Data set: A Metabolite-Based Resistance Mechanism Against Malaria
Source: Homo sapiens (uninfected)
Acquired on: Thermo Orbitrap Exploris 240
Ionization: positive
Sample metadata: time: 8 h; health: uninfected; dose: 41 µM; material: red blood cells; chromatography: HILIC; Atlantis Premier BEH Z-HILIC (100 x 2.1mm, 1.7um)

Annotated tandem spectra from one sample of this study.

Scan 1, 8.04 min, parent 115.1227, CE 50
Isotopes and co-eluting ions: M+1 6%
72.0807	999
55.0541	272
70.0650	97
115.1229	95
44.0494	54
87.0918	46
Ion C6H15N2+, likely [M+H]+ of C6H14N2; structure open. Confidence 0.74.
Chance of each structure for C6H14N2 [M+H]+: 2,4,5-trimethylimidazolidine, CC1NC(C)C(C)N1, p=0.05 | 2-methyl-1,3-diazepane, CC1NCCCCN1, p=0.04 | N'-ethenylbutane-1,4-diamine, C=CNCCCCN, p=0.04 | 2-(aziridin-1-yl)-2-methylpropan-1-amine, CC(C)(CN)N1CC1, p=0.03 | none of these, p=0.84
Annotated peaks: m/z 44.0494 C2H6N+ | m/z 55.0541 C4H7+ | m/z 70.0650 C4H8N+ | m/z 72.0807 C4H10N+ | m/z 87.0918 C4H11N2+ | m/z 115.1229 precursor

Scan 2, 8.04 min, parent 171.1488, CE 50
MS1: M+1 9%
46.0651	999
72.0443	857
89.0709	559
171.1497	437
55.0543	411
Ion C9H19N2O+, likely [M+H]+ of C9H18N2O; structure open. Likely class: Organic carbonic acids and derivatives. Confidence 0.99.
Chance of each structure for C9H18N2O [M+H]+: 3-Cyclohexyl-1,1-dimethylurea, CN(C)C(=O)NC1CCCCC1, p=0.31 | none of these, p=0.69
Annotated peaks: m/z 46.0651 C2H8N+ | m/z 55.0543 C4H7+ | m/z 72.0443 C3H6NO+ | m/z 89.0709 C3H9N2O+ | m/z 171.1497 precursor

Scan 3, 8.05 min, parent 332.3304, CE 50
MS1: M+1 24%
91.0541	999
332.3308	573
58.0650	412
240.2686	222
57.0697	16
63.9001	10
Ion formula C23H42N+; adduct and structure open. Likely class: Benzene and substituted derivatives. Confidence 1.00.
Annotated peaks: m/z 58.0650 C3H8N+ | m/z 91.0541 C7H7+ | m/z 240.2686 C16H34N+ | m/z 332.3308 precursor

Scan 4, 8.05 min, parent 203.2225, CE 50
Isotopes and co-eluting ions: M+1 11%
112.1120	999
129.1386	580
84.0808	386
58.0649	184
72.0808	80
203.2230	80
Level 2: Spermine | C10H26N4 | [M+H]+ | NCCCNCCCCNCCCN Regioisomers cannot be ruled out by MS2. Compound class: Organic nitrogen compounds > Organonitrogen compounds.
Annotated peaks: m/z 58.0649 C3H8N+ | m/z 72.0808 C4H10N+ | m/z 84.0808 C5H10N+ | m/z 129.1386 C7H17N2+ (piece *CCCCNCCCN) | m/z 203.2230 precursor

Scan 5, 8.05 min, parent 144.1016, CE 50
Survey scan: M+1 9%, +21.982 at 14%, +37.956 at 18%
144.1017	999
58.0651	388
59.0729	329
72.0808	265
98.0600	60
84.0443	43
Ion formula C7H14NO2+; adduct and structure open. Confidence 1.00.
Chance of each structure for C7H14NO2 [M]+: trimethyl-(2-oxooxolan-3-yl)azanium, C[N+](C)(C)C1CCOC1=O, p=0.15 | trimethyl(prop-2-enoyloxymethyl)azanium, C=CC(=O)OC[N+](C)(C)C, p=0.04 | (2-ethenoxy-2-oxoethyl)-trimethylazanium, C=COC(=O)C[N+](C)(C)C, p=0.04 | none of these, p=0.77
Annotated peaks: m/z 58.0651 C3H8N+ | m/z 72.0808 C4H10N+ | m/z 84.0443 C4H6NO+ | m/z 98.0600 C5H8NO+ | m/z 144.1017 precursor

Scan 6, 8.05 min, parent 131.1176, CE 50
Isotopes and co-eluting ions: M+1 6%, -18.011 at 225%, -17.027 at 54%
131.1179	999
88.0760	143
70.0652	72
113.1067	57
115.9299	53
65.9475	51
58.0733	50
Ion formula C6H15N2O+; adduct and structure open. Confidence 1.00.
Annotated peaks: m/z 70.0652 C4H8N+ | m/z 88.0760 C4H10NO+ | m/z 113.1067 C6H13N2+ | m/z 131.1179 precursor

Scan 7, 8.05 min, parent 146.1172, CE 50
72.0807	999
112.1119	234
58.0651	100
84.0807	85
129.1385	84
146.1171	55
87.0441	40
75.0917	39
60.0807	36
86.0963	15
Ion formula C7H16NO2+; adduct and structure open. Likely class: Carboxylic acids and derivatives. Confidence 1.00.
Annotated peaks: m/z 58.0651 C3H8N+ | m/z 72.0807 C4H10N+ | m/z 84.0807 C5H10N+ | m/z 87.0441 C4H7O2+ | m/z 146.1171 precursor

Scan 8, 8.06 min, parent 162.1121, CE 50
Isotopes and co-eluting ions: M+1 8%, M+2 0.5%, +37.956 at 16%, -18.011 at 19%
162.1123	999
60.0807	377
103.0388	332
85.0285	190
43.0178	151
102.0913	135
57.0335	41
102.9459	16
Ion formula C7H16NO3+; adduct and structure open. Likely class: Organonitrogen compounds. Confidence 1.00.
Annotated peaks: m/z 43.0178 C2H3O+ | m/z 57.0335 C3H5O+ | m/z 60.0807 C3H10N+ | m/z 85.0285 C4H5O2+ | m/z 102.0913 C5H12NO+ | m/z 103.0388 C4H7O3+ | m/z 162.1123 precursor

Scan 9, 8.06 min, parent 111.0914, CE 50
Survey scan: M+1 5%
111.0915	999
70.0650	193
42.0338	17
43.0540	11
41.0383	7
Ion formula C6H11N2+; adduct and structure open. Confidence 0.99.
Annotated peaks: m/z 42.0338 C2H4N+ | m/z 43.0540 C3H7+ | m/z 70.0650 C4H8N+ | m/z 111.0915 precursor

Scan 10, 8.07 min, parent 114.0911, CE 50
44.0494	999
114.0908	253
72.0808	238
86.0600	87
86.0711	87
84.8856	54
Ion formula C6H12NO+; adduct and structure open. Confidence 0.97.
Annotated peaks: m/z 44.0494 C2H6N+ | m/z 72.0808 C4H10N+ | m/z 86.0600 C4H8NO+ | m/z 114.0908 precursor

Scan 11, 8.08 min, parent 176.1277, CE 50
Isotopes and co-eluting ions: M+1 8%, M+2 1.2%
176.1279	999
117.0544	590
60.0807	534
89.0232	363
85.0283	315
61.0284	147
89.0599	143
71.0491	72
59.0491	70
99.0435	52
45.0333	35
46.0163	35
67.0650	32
Ion formula C8H18NO3+; adduct and structure open. Confidence 1.00.
Annotated peaks: m/z 45.0333 C2H5O+ | m/z 59.0491 C3H7O+ | m/z 60.0807 C3H10N+ | m/z 61.0284 C2H5O2+ | m/z 71.0491 C4H7O+ | m/z 85.0283 C4H5O2+ | m/z 89.0232 C3H5O3+ | m/z 89.0599 C4H9O2+ | m/z 99.0435 C5H7O2+ | m/z 117.0544 C5H9O3+ | m/z 176.1279 precursor

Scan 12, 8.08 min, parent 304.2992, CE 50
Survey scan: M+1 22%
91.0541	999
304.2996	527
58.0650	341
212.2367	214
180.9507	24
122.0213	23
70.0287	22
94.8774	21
Ion formula C21H38N+; adduct and structure open. Likely class: Benzene and substituted derivatives. Confidence 1.00.
Annotated peaks: m/z 58.0650 C3H8N+ | m/z 91.0541 C7H7+ | m/z 212.2367 C14H30N+ | m/z 304.2996 precursor

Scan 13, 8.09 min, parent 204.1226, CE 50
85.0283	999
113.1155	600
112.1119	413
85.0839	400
Ion formula C9H18NO4+; adduct and structure open. Confidence 0.96.
Annotated peaks: m/z 85.0283 C4H5O2+ | m/z 112.1119 C7H14N+

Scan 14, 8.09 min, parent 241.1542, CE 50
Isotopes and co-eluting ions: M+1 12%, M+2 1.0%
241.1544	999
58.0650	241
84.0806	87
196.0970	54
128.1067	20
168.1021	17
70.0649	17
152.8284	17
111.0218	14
Ion formula C12H21N2O3+; adduct and structure open. Likely class: Carboxylic acids and derivatives. Confidence 1.00.
Chance of each structure: N,N-dimethyl-prolyl-proline, C[N+]1(C)CCCC1C(=O)N1CCCC1C(=O)O as [M]+, p=0.30 | CN(C)CCC=CC(=O)N1CCCC1C(=O)O as [M+H]+ (in silico), p=0.03 | none of these, p=0.67
Annotated peaks: m/z 58.0650 C3H8N+ | m/z 70.0649 C4H8N+ | m/z 84.0806 C5H10N+ | m/z 128.1067 C7H14NO+ | m/z 168.1021 C9H14NO2+ | m/z 196.0970 C10H14NO3+ | m/z 241.1544 precursor

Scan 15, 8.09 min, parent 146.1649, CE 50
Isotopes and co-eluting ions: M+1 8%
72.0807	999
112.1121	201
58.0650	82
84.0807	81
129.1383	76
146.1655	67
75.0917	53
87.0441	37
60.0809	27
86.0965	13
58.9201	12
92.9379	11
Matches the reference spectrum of spermidine. Formula C7H19N3, ion [M+H]+, structure NCCCCNCCCN. (Organonitrogen compounds).
Annotated peaks: m/z 58.0650 C3H8N+ | m/z 72.0807 C4H10N+ (piece *CCCCN) | m/z 75.0917 C3H11N2+ | m/z 129.1383 C7H17N2+ | m/z 146.1655 precursor

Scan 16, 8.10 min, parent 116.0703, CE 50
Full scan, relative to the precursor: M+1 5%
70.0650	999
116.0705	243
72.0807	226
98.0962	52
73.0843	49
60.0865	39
Best structure, with high confidence: Proline, O=C(O)C1CCCN1 (C5H9NO2, [M+H]+). Likely class: Carboxylic acids and derivatives. Confidence 0.96.
Chance of each structure for C5H9NO2 [M+H]+: Proline, O=C(O)C1CCCN1, p=0.96 | none of these, p=0.04
Annotated peaks: m/z 70.0650 C4H8N+ pyrrolinium (proline/pyrrolidine immonium) | m/z 72.0807 C4H10N+ | m/z 116.0705 precursor

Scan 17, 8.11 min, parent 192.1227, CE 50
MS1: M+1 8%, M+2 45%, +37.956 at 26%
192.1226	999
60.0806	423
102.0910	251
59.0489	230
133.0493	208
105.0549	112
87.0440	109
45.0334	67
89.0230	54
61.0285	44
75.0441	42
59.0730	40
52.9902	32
Ion formula C8H18NO4+; adduct and structure open. Confidence 1.00.
Annotated peaks: m/z 45.0334 C2H5O+ | m/z 59.0489 C3H7O+ | m/z 60.0806 C3H10N+ | m/z 61.0285 C2H5O2+ | m/z 75.0441 C3H7O2+ | m/z 87.0440 C4H7O2+ | m/z 89.0230 C3H5O3+ | m/z 102.0910 C5H12NO+ | m/z 105.0549 C4H9O3+ | m/z 133.0493 C5H9O4+ | m/z 192.1226 precursor

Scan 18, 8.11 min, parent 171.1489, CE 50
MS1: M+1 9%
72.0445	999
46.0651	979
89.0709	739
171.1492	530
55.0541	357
Best structure, with high confidence: 3-Cyclohexyl-1,1-dimethylurea, CN(C)C(=O)NC1CCCCC1 (C9H18N2O, [M+H]+). Likely class: Organic carbonic acids and derivatives. Confidence 0.92.
Chance of each structure for C9H18N2O [M+H]+: 3-Cyclohexyl-1,1-dimethylurea, CN(C)C(=O)NC1CCCCC1, p=0.92 | none of these, p=0.08
Annotated peaks: m/z 46.0651 C2H8N+ | m/z 55.0541 C4H7+ | m/z 72.0445 C3H6NO+ | m/z 89.0709 C3H9N2O+ | m/z 171.1492 precursor

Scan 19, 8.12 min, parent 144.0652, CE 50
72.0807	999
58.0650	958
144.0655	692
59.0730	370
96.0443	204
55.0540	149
Ion formula C6H10NO3+; adduct and structure open. Confidence 0.94.
Annotated peaks: m/z 55.0540 C4H7+ | m/z 58.0650 C3H8N+ | m/z 72.0807 C4H10N+ | m/z 96.0443 C5H6NO+ | m/z 144.0655 precursor

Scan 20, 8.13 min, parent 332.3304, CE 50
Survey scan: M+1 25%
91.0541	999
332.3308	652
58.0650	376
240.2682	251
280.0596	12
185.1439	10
Ion formula C23H42N+; adduct and structure open. Likely class: Benzene and substituted derivatives. Confidence 1.00.
Annotated peaks: m/z 58.0650 C3H8N+ | m/z 91.0541 C7H7+ | m/z 240.2682 C16H34N+ | m/z 332.3308 precursor

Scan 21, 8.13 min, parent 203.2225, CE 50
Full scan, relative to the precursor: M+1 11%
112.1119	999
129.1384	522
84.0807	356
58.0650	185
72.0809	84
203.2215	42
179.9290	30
[M+H]+ of Spermine (C10H26N4); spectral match. NCCCNCCCCNCCCN. Class: Organonitrogen compounds.
Annotated peaks: m/z 58.0650 C3H8N+ | m/z 72.0809 C4H10N+ | m/z 84.0807 C5H10N+ | m/z 129.1384 C7H17N2+ (piece *CCCCNCCCN) | m/z 203.2215 precursor

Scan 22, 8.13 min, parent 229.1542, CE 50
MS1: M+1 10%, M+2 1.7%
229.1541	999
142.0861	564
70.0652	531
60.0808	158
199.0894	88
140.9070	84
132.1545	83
Ion formula C11H21N2O3+; adduct and structure open. Likely class: Carboxylic acids and derivatives. Confidence 0.96.
Chance of each structure: Tmap, CC(C(=O)N1CCCC1C(=O)[O-])[N+](C)(C)C as [M]+, p=0.10 | C[N+](C)(C)CCC(=O)N1CCCC1C(=O)O as [M]+ (in silico), p=0.03 | none of these, p=0.87
Annotated peaks: m/z 60.0808 C3H10N+ | m/z 70.0652 C4H8N+ | m/z 142.0861 C7H12NO2+ | m/z 229.1541 precursor

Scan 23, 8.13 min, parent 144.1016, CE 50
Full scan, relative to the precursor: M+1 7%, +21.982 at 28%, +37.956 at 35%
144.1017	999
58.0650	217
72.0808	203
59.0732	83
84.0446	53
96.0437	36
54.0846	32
Ion formula C7H14NO2+; adduct and structure open. Confidence 1.00.
Annotated peaks: m/z 58.0650 C3H8N+ | m/z 72.0808 C4H10N+ | m/z 84.0446 C4H6NO+ | m/z 96.0437 C5H6NO+ | m/z 144.1017 precursor

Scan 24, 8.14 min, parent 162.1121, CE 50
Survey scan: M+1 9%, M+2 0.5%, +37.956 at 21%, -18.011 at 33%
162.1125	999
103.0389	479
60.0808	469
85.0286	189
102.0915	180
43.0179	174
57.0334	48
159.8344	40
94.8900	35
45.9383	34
Ion formula C7H16NO3+; adduct and structure open. Likely class: Organonitrogen compounds. Confidence 1.00.
Annotated peaks: m/z 43.0179 C2H3O+ | m/z 57.0334 C3H5O+ | m/z 60.0808 C3H10N+ | m/z 85.0286 C4H5O2+ | m/z 102.0915 C5H12NO+ | m/z 103.0389 C4H7O3+ | m/z 162.1125 precursor

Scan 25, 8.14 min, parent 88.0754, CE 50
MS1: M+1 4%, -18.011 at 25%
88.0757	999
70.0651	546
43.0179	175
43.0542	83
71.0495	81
Ion C4H10NO+, likely [M+H]+ of C4H9NO; structure open. Confidence 0.93.
Annotated peaks: m/z 43.0179 C2H3O+ | m/z 43.0542 C3H7+ | m/z 70.0651 C4H8N+ | m/z 71.0495 C4H7O+ | m/z 88.0757 precursor

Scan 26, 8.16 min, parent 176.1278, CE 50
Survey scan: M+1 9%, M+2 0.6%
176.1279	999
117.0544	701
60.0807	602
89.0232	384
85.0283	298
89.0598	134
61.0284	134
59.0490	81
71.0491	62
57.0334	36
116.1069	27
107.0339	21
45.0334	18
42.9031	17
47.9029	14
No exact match. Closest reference: Carnitine, C[N+](C)(C)CC(O)CC(=O)[O-] ([M+H]+ 162.1125), shifted by +14.0157 (+CH2). So [M+H]+ of C8H17NO3. The link is tentative.
Annotated peaks: m/z 57.0334 C3H5O+ | m/z 60.0807 C3H10N+ | m/z 61.0284 C2H5O2+ | m/z 71.0491 C4H7O+ | m/z 85.0283 C4H5O2+ | m/z 116.1069 C6H14NO+ | m/z 117.0544 C5H9O3+ | m/z 176.1279 precursor

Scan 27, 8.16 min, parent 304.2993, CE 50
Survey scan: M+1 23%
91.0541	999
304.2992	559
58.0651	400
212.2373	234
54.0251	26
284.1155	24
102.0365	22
Ion formula C21H38N+; adduct and structure open. Likely class: Benzene and substituted derivatives. Confidence 1.00.
Annotated peaks: m/z 58.0651 C3H8N+ | m/z 91.0541 C7H7+ | m/z 212.2373 C14H30N+ | m/z 304.2992 precursor

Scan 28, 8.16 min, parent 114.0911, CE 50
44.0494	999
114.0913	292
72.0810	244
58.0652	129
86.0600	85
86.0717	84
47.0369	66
Ion formula C6H12NO+; adduct and structure open. Confidence 0.97.
Annotated peaks: m/z 44.0494 C2H6N+ | m/z 58.0652 C3H8N+ | m/z 72.0810 C4H10N+ | m/z 86.0600 C4H8NO+ | m/z 114.0913 precursor

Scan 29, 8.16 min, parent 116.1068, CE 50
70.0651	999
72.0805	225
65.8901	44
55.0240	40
Ion formula C6H14NO+; adduct and structure open. Confidence 1.00.
Annotated peaks: m/z 70.0651 C4H8N+ | m/z 72.0805 C4H10N+
